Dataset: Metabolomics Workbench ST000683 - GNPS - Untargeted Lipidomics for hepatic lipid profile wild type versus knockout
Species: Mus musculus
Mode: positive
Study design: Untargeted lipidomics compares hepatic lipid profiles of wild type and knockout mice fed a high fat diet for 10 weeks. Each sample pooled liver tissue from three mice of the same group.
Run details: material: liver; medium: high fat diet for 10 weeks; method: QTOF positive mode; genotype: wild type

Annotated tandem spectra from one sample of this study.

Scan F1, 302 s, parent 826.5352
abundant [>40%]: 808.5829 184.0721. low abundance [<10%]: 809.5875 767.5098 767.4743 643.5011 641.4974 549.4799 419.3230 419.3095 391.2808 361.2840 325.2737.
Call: phosphatidylcholine; PC 40:10; C48H76NO8P; [M+H]+. Sum composition; the individual chains are not resolved.

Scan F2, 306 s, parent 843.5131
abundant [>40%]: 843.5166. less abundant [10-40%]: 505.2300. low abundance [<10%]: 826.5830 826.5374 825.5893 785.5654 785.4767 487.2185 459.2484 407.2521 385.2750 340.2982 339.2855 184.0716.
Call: Assigned ions: 505.2300 C25H39NaO7P+, 385.2750 C25H37O3+, 339.2855 C19H40NaO3+. C46H77NaO10P+; most likely C46H77O10P as [M+Na]+. No structure assigned. Likely class: Glycerophospholipids. (p = 0.97)

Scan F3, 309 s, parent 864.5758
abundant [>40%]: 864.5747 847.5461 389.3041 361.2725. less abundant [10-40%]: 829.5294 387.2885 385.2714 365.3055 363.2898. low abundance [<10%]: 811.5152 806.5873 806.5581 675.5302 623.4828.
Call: Best ion formula, uncertain: C48H83NO10P+.

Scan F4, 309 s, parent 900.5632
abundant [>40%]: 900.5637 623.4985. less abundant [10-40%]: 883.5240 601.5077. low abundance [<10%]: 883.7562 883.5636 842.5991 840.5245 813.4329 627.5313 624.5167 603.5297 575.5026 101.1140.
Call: phosphatidylinositol; PI 38:6; C47H79O13P; [M+NH4]+.

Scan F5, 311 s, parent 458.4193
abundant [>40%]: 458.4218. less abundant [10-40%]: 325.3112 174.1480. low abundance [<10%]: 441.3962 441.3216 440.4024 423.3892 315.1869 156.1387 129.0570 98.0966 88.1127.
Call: Peaks explained: 441.3962 C27H53O4+, 325.3112 C21H41O2+, 174.1480 C9H20NO2+. Best ion formula, uncertain: C27H56NO4+. (p = 0.71)

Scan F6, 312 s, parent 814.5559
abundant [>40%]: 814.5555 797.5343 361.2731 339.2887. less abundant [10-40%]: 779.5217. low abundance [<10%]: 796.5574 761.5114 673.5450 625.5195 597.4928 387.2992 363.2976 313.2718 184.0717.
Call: C44H81NO10P+; most likely C44H77O10P as [M+NH4]+. No structure assigned. Likely class: Glycerophospholipids. (p = 0.98)

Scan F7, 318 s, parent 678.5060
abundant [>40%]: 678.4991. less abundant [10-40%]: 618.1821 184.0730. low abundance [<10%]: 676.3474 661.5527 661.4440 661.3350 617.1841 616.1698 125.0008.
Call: Level 3: PC 28:0 | C36H72NO8P | [M+H]+.

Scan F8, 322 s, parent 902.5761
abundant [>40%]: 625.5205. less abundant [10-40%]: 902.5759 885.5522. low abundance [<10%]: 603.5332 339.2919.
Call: C47H85NO13P+; most likely C47H81O13P as [M+NH4]+. No structure assigned. (p = 1.00)

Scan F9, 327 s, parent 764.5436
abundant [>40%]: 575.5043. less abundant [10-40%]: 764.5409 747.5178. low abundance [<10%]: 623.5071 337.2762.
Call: C40H79NO10P+; most likely C40H75O10P as [M+NH4]+. No structure assigned. Likely class: Glycerophospholipids. (p = 0.98)

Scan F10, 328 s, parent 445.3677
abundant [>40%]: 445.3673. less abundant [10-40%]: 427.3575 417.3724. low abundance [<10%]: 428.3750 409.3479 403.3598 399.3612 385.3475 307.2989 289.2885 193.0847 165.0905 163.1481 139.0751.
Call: Composition C29H49O3+; not identified further. (p = 0.98)

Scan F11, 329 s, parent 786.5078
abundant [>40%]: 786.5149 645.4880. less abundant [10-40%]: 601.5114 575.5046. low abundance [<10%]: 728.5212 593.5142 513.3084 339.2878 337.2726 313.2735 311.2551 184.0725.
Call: Fragments are those of a phosphatidylethanolamine. Mass fits PE 40:9, C45H72NO8P, as [M+H]+.

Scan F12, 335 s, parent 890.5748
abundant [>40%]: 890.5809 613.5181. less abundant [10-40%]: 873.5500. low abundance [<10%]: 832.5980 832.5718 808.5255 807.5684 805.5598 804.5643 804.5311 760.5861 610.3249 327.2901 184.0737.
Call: Fragment formulas: 873.5500 C46H82O13P+, 805.5598 C43H82O11P+, 613.5181 C40H69O4+, 327.2901 C20H39O3+. Fragments are those of a phosphatidylinositol. Mass fits PI 37:4, C46H81O13P, as [M+NH4]+.

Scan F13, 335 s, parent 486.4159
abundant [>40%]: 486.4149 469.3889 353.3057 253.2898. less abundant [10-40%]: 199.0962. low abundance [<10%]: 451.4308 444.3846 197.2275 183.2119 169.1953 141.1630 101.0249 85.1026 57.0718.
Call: C28H56NO5+; most likely C28H52O5 as [M+NH4]+. No structure assigned. (p = 0.97)

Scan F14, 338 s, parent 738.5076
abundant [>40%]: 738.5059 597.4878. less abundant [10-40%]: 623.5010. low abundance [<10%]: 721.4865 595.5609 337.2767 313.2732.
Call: PE 36:5, C41H72NO8P, [M+H]+; phosphatidylethanolamine by its class-specific fragments.

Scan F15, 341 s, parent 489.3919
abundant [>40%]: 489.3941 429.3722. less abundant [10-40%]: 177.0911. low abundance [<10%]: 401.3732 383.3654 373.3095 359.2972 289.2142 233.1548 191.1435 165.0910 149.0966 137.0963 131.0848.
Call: Composition C31H53O4+; not identified further. (p = 0.98)

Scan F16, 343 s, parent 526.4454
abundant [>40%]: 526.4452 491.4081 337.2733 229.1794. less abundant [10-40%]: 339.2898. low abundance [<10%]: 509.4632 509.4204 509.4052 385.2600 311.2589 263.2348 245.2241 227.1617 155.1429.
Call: Fragments are those of a diacylglycerol. Mass fits DG 10:0_18:2, C31H56O5, as [M+NH4]+.

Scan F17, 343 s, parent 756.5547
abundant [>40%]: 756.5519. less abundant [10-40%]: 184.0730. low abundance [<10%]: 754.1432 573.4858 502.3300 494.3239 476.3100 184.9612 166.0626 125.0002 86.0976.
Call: PC 34:3, C42H78NO8P, [M+H]+; phosphatidylcholine by its class-specific fragments.

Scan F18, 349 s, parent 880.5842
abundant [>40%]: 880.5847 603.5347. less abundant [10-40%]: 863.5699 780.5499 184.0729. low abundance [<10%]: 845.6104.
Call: C45H87NO13P+; most likely C45H83O13P as [M+NH4]+. No structure assigned. Likely class: Glycerophospholipids. (p = 0.97)

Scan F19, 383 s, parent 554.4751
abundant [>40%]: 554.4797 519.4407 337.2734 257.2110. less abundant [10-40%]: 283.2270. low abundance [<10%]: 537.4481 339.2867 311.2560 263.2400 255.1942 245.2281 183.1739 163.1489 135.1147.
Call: Main product ions: 519.4407 C33H59O4+, 337.2734 C21H37O3+. DG 12:0_18:2, C33H60O5, [M+NH4]+; diacylglycerol by its class-specific fragments.

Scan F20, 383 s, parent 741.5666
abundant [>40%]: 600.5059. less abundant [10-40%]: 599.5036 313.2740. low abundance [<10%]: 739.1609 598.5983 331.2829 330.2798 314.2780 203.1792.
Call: No confident match or formula.

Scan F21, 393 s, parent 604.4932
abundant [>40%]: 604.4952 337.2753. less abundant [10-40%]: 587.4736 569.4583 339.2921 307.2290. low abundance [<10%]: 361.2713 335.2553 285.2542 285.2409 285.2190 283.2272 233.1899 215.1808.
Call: Peaks explained: 569.4583 C37H61O4+, 337.2753 C21H37O3+. [M+NH4]+ of DG 16:3_18:2, C37H62O5 (rule-based lipid annotation).

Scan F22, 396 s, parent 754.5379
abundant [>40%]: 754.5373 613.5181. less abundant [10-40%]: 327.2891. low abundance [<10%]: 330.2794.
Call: Main product ions: 613.5181 C40H69O4+, 327.2891 C20H39O3+. Composition C42H77NO8P+; not identified further. Likely class: Glycerophospholipids. (p = 1.00)

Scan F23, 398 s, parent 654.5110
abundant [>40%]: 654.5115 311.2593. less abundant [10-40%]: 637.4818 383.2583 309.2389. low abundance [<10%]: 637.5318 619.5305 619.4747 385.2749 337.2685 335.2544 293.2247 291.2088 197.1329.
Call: Best ion formula, uncertain: C41H68NO5+.

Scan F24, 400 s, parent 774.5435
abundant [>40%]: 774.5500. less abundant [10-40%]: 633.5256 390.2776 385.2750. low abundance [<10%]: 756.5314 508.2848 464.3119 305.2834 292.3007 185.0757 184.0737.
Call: Fragment formulas: 756.5314 C45H75NO6P+, 508.2848 C27H43NO6P+, 385.2750 C25H37O3+, 184.0737 C5H15NO4P+. Level 4: C45H77NO7P+.

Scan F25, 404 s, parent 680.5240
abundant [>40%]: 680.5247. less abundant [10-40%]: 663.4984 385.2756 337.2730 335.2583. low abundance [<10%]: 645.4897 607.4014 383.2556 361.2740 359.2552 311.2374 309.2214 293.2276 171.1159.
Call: diacylglycerol; DG 18:3_22:6; C43H66O5; [M+NH4]+. Chain lengths come from the fragments; sn-positions and double-bond positions are open.

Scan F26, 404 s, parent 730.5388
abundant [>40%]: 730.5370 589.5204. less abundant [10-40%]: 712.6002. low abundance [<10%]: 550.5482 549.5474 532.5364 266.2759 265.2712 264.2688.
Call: phosphatidylethanolamine; PE 35:2; C40H76NO8P; [M+H]+.

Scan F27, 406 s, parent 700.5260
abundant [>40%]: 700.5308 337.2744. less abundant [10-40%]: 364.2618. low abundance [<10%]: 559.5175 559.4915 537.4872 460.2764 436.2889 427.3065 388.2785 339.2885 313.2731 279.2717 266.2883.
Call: Composition C39H75NO7P+; not identified further. Likely class: Glycerophospholipids. (p = 1.00)

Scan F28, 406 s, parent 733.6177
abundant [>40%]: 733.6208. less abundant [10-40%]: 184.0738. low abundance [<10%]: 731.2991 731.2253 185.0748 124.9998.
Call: sphingomyelin; SM 36:0;O2; C41H85N2O6P; [M+H]+.

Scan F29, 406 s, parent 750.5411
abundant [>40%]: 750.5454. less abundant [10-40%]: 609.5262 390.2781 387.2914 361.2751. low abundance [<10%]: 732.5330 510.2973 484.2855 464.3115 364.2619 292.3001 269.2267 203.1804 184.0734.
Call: C43H77NO7P+; most likely C43H76NO7P as [M+H]+. No structure assigned. Likely class: Glycerophospholipids. (p = 0.99)

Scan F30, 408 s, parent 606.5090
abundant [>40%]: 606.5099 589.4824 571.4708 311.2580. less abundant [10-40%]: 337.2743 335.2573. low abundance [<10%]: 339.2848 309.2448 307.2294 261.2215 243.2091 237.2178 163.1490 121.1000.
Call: Main product ions: 589.4824 C37H65O5+, 571.4708 C37H63O4+, 337.2743 C21H37O3+, 335.2573 C21H35O3+, 311.2580 C19H35O3+, 261.2215 C18H29O+. DG 16:1_18:3, C37H64O5, [M+NH4]+; diacylglycerol by its class-specific fragments.

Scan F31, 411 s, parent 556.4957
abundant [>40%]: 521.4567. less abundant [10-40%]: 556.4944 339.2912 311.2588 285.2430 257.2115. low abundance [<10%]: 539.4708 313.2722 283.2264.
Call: DG 30:1, C33H62O5, [M+NH4]+; diacylglycerol by its class-specific fragments.

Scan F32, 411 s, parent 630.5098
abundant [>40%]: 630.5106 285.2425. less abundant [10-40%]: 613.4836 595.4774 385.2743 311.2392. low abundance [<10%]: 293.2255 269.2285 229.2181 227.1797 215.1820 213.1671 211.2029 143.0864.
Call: Lipid: DG 14:0_22:6 (C39H64O5, [M+NH4]+).

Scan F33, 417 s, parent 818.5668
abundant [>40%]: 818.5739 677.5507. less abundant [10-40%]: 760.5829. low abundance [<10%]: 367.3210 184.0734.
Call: Composition C47H81NO8P+; not identified further. Likely class: Glycerophospholipids. (p = 0.96)
